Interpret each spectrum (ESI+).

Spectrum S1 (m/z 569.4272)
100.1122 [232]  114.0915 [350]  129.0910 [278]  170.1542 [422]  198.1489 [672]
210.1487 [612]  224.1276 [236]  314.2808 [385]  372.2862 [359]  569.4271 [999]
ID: Likely formula C30H56N4O6 ([M+H]+, ion C30H57N4O6+). Class: Fatty Acyls. Estimated probability 0.99. tR 449 s.
Peak assignments: 569.4271: C30H57N4O6+ (precursor); 372.2862: C19H38N3O4+; 314.2808: C17H36N3O2+; 224.1276: C12H18NO3+; 210.1487: C12H20NO2+; 198.1489: C11H20NO2+; 170.1542: C10H20NO+; 129.0910: C7H13O2+; 114.0915: C6H12NO+; 100.1122: C6H14N+

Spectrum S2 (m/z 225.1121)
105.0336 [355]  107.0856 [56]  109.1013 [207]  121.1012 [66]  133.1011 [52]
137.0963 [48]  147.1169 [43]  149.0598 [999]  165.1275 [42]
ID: Likely formula C12H16O4 ([M+H]+, ion C12H17O4+). Class: Benzene and substituted derivatives. Estimated probability 0.96. tR 462 s.
Peak assignments: 149.0598: C9H9O2+; 147.1169: C11H15+; 137.0963: C9H13O+; 133.1011: C10H13+; 121.1012: C9H13+; 109.1013: C8H13+; 107.0856: C8H11+; 105.0336: C7H5O+
Chance of each structure for C12H16O4 [M+H]+: 2-(2-methoxyethoxy)ethyl benzoate, COCCOCCOC(=O)c1ccccc1 (0.48); not listed (0.52)

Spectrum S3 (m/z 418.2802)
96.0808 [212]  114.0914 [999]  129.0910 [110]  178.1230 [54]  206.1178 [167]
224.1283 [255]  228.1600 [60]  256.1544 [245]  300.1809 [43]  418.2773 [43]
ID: Likely formula C21H39NO7 ([M+H]+, ion C21H40NO7+). Estimated probability 0.97. tR 533 s.
Peak assignments: 418.2773: C21H40NO7+ (precursor); 300.1809: C15H26NO5+; 256.1544: C13H22NO4+; 228.1600: C12H22NO3+; 224.1283: C12H18NO3+; 206.1178: C12H16NO2+; 178.1230: C11H16NO+; 129.0910: C7H13O2+; 114.0914: C6H12NO+; 96.0808: C6H10N+

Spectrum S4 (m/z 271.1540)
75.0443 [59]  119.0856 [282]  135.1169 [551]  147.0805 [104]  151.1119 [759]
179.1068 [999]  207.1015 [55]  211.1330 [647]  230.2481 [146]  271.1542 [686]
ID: Ion formula C14H23O5+; adduct and structure open. Estimated probability 1.00. tR 548 s.
Peak assignments: 271.1542: C14H23O5+ (precursor); 211.1330: C12H19O3+; 207.1015: C12H15O3+; 179.1068: C11H15O2+; 151.1119: C10H15O+; 147.0805: C10H11O+; 135.1169: C10H15+; 119.0856: C9H11+; 75.0443: C3H7O2+

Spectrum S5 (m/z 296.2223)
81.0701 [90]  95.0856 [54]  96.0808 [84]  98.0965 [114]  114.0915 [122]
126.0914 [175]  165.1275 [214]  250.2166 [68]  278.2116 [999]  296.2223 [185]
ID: Ion formula C17H30NO3+; adduct and structure open. Estimated probability 1.00. tR 564 s.
Peak assignments: 296.2223: C17H30NO3+ (precursor); 278.2116: C17H28NO2+; 250.2166: C16H28NO+; 165.1275: C11H17O+; 126.0914: C7H12NO+; 114.0915: C6H12NO+; 98.0965: C6H12N+; 96.0808: C6H10N+; 95.0856: C7H11+; 81.0701: C6H9+

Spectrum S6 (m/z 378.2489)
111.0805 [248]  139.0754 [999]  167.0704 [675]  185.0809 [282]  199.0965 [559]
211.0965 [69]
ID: Likely formula C18H32O7 ([M+NH4]+, ion C18H36NO7+). Estimated probability 0.93. tR 580 s.
Peak assignments: 199.0965: C10H15O4+; 185.0809: C9H13O4+; 167.0704: C9H11O3+; 139.0754: C8H11O2+; 111.0805: C7H11O+

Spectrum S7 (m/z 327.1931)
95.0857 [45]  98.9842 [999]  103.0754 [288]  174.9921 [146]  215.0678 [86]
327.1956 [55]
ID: Ion formula C19H28NaO3+; adduct and structure open. This ion alone may not settle the call. Estimated probability 0.92. tR 583 s.
Peak assignments: 327.1956: C19H28NaO3+ (precursor); 215.0678: C11H12NaO3+; 103.0754: C5H11O2+; 95.0857: C7H11+

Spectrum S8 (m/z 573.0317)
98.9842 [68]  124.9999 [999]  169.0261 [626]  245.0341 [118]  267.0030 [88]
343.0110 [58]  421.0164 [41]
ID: No annotation. tR 584 s.

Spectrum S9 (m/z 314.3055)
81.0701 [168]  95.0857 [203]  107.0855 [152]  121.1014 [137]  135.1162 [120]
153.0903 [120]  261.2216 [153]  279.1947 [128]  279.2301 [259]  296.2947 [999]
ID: Ion formula C19H40NO2+; adduct and structure open. Estimated probability 0.97. tR 591 s.
Peak assignments: 296.2947: C19H38NO+; 135.1162: C10H15+; 121.1014: C9H13+; 107.0855: C8H11+; 95.0857: C7H11+; 81.0701: C6H9+

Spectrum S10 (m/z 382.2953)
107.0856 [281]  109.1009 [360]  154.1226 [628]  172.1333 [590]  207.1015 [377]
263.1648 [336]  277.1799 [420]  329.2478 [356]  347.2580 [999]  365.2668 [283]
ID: Unknown. tR 595 s.

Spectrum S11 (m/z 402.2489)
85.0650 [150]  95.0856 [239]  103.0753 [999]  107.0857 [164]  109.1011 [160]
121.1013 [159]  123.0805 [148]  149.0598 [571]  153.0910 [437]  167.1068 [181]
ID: Likely formula C20H32O7 ([M+NH4]+, ion C20H36NO7+). Estimated probability 0.80. tR 599 s.
Peak assignments: 167.1068: C10H15O2+; 153.0910: C9H13O2+; 149.0598: C9H9O2+; 123.0805: C8H11O+; 121.1013: C9H13+; 109.1011: C8H13+; 107.0857: C8H11+; 103.0753: C5H11O2+; 95.0856: C7H11+; 85.0650: C5H9O+

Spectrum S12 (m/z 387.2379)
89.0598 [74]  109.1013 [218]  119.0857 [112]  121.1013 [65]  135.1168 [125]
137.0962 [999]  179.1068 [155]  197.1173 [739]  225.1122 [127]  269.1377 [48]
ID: Ion formula probably C20H35O7+. Estimated probability 0.86. tR 603 s.
Peak assignments: 269.1377: C14H21O5+; 225.1122: C12H17O4+; 197.1173: C11H17O3+; 179.1068: C11H15O2+; 137.0962: C9H13O+; 135.1168: C10H15+; 121.1013: C9H13+; 119.0857: C9H11+; 109.1013: C8H13+; 89.0598: C4H9O2+

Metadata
Source given for the study: environmental samples
Acquired on: Q Exactive
Sample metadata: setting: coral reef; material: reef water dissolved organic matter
Data set: Moorea2021 Diel PearlJam Recharge
